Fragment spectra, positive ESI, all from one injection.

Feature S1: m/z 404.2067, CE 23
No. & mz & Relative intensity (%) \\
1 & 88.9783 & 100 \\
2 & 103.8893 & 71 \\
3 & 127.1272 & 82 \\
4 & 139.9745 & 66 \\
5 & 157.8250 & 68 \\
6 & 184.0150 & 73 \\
Unassigned. Retention time: 3.8 min.

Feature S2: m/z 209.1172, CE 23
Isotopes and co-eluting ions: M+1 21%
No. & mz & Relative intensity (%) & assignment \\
1 & 68.9851 & 5 &  \\
2 & 94.9959 & 5 &  \\
3 & 135.0803 & 82 & C9H11O+ \\
4 & 141.8393 & 4 &  \\
5 & 204.9898 & 4 &  \\
6 & 209.1171 & 100 & C12H17O3+ precursor \\
Ion formula C12H17O3+; adduct and structure open. Retention time: 3.3 min.

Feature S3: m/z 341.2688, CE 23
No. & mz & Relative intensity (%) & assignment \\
1 & 57.0699 & 10 & C4H9+ \\
2 & 71.0699 & 5 &  \\
3 & 71.0855 & 10 & C5H11+ \\
4 & 77.9229 & 5 &  \\
5 & 81.0699 & 7 & C6H9+ \\
6 & 87.8781 & 5 &  \\
7 & 99.0804 & 21 & C6H11O+ \\
8 & 107.9980 & 6 &  \\
9 & 127.1119 & 13 & C8H15O+ \\
10 & 150.9907 & 5 &  \\
11 & 173.0961 & 16 & C12H13O+ \\
12 & 230.2771 & 5 &  \\
13 & 341.2682 & 100 & C20H37O4+ precursor \\
Ion formula C20H37O4+; adduct and structure open. Retention time: 5.2 min.

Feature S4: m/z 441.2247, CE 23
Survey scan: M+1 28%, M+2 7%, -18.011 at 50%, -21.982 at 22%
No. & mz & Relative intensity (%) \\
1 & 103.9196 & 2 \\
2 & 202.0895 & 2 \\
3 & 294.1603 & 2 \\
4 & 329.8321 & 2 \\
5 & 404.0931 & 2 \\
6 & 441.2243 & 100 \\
Unknown. Retention time: 4.8 min.

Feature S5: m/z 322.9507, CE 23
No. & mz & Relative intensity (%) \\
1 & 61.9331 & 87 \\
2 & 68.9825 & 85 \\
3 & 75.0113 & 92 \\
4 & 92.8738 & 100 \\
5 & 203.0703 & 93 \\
No confident match or formula. Retention time: 3.4 min.

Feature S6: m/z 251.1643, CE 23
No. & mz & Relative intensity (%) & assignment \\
1 & 75.0440 & 16 & C3H7O2+ \\
2 & 112.1289 & 13 &  \\
3 & 117.0911 & 31 & C6H13O2+ \\
4 & 135.0802 & 58 & C9H11O+ \\
5 & 142.9390 & 10 &  \\
6 & 156.9027 & 11 &  \\
7 & 228.8193 & 14 &  \\
8 & 231.2752 & 11 &  \\
9 & 251.1640 & 100 & C15H23O3+ precursor \\
Ion formula C15H23O3+; adduct and structure open. Retention time: 4.5 min.

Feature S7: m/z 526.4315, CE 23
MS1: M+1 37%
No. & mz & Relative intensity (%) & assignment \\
1 & 71.8794 & 14 &  \\
2 & 89.0597 & 41 &  \\
3 & 133.0861 & 45 &  \\
4 & 153.9872 & 16 &  \\
5 & 177.1122 & 19 &  \\
6 & 287.2003 & 15 & C19H27O2+ \\
7 & 327.2015 & 100 & C14H31O8+ \\
8 & 367.0089 & 18 &  \\
9 & 491.5358 & 15 &  \\
Likely formula C27H56O8 ([M+NH4]+, ion C27H60NO8+). Class: Organooxygen compounds. Retention time: 5.0 min.
Chance of each structure for C27H56O8 [M+NH4]+: CCCCCCCCCCCC(C)OCCOCCOCCOCCOCCOCCOCCO (in silico), p=7%; CCCCCCCCCCCCCOCCOCCOCCOCCOCCOCCOCCO, p=7%; not listed, p=86%

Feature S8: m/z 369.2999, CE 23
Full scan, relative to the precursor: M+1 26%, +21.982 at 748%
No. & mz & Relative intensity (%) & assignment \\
1 & 57.0699 & 11 & C4H9+ \\
2 & 71.0856 & 1 &  \\
3 & 81.0698 & 6 & C6H9+ \\
4 & 99.0803 & 3 & C6H11O+ \\
5 & 109.1012 & 4 & C8H13+ \\
6 & 127.1117 & 26 & C8H15O+ \\
7 & 145.1222 & 1 & C8H17O2+ \\
8 & 155.1428 & 1 &  \\
9 & 225.1853 & 2 & C14H25O2+ \\
10 & 369.2999 & 100 & C22H41O4+ precursor \\
Ion formula C22H41O4+; adduct and structure open. Retention time: 6.1 min.

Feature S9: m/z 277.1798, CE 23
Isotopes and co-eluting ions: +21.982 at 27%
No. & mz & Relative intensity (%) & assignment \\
1 & 88.9778 & 7 &  \\
2 & 221.1178 & 7 & C13H17O3+ \\
3 & 235.1694 & 10 & C15H23O2+ \\
4 & 248.2797 & 8 &  \\
5 & 277.1798 & 100 & C17H25O3+ precursor \\
Ion formula C17H25O3+; adduct and structure open. Retention time: 1.5 min.

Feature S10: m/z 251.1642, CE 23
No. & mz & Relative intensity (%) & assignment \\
1 & 117.0909 & 22 & C6H13O2+ \\
2 & 132.8430 & 15 &  \\
3 & 135.0806 & 71 & C9H11O+ \\
4 & 231.9606 & 11 &  \\
5 & 233.2703 & 11 &  \\
6 & 251.1636 & 100 & C15H23O3+ precursor \\
Ion formula C15H23O3+; adduct and structure open. Retention time: 4.9 min.

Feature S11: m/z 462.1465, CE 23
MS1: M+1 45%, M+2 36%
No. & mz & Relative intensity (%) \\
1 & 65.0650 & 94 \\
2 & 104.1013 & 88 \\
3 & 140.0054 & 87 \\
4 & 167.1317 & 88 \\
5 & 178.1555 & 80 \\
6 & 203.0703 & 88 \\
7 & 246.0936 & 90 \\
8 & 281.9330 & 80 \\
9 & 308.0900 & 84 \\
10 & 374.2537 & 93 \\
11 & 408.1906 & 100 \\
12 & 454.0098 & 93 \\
Unassigned. Retention time: 2.5 min.

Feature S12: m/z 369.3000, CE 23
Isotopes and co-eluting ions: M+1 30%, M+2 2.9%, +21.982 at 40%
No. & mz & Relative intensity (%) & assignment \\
1 & 57.0699 & 11 & C4H9+ \\
2 & 67.0542 & 1 &  \\
3 & 71.0854 & 1 &  \\
4 & 81.0699 & 7 & C6H9+ \\
5 & 99.0803 & 3 & C6H11O+ \\
6 & 109.1011 & 3 & C8H13+ \\
7 & 127.1117 & 26 & C8H15O+ \\
8 & 145.1222 & 1 &  \\
9 & 225.1852 & 1 &  \\
10 & 369.2998 & 100 & C22H41O4+ precursor \\
Ion formula C22H41O4+; adduct and structure open. Class: Fatty Acyls. May be an in-source fragment. Retention time: 5.2 min.

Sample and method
Source: Homo sapiens
Mass spectrometer: Thermo Orbitrap Exploris 240
Study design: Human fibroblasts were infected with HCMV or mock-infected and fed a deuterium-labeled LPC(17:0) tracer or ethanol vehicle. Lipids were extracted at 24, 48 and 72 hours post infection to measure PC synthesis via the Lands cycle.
Sample metadata: strain: HFF-hTERT fibroblasts; treatment: HCMV infection (TB40/E-GFP); time: 48 hours post infection; material: cultured fibroblast cells; chromatography: Reversed phase; Phenomenex Kinetex C18 (100 x 2.1mm,2.6um)
Data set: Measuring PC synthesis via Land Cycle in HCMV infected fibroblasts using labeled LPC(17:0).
